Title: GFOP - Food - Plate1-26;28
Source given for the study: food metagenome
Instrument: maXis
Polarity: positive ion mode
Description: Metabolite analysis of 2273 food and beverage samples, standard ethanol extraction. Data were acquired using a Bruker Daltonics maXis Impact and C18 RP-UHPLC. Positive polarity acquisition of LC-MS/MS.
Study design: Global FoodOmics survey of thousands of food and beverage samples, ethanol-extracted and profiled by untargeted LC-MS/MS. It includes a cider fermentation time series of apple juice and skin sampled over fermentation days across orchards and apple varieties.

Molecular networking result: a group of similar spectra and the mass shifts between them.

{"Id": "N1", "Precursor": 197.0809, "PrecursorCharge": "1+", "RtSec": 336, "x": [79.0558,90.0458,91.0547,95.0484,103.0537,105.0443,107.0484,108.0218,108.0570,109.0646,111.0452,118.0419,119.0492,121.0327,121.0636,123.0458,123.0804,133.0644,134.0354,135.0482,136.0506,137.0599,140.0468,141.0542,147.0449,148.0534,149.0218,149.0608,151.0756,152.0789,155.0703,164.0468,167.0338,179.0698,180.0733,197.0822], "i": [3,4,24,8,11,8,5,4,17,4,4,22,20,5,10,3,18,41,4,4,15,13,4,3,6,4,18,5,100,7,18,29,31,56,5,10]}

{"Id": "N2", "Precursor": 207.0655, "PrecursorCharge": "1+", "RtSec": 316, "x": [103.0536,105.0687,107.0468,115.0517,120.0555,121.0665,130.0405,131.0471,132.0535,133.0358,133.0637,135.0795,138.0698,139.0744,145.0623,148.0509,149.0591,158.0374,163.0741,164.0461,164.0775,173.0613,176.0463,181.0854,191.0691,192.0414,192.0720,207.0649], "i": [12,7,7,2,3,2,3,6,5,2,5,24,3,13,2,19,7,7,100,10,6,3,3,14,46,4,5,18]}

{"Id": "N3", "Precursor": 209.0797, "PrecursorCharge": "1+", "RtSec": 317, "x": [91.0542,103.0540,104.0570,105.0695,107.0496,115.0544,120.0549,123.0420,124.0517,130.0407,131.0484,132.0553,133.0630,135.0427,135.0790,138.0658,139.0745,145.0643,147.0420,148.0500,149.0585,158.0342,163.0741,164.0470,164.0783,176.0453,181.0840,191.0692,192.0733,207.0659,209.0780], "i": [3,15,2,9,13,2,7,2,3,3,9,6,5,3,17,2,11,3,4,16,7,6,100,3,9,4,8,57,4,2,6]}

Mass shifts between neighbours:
N3 - N1: 11.9988 (+C)
N3 - N2: 2.0142 (+H2)

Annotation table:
N1: Formula C10H12O4, ion [M+H]+. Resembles Xanthoxylin (COc1cc(O)c(C(C)=O)c(OC)c1) but not peak for peak; possibly an isomer. Belongs to Organic oxygen compounds / Organooxygen compounds.
N3: Ion C11H13O4+, likely [M+H]+ of C11H12O4; structure open. Class: Benzopyrans.
N2: The ion is C11H11O4+.
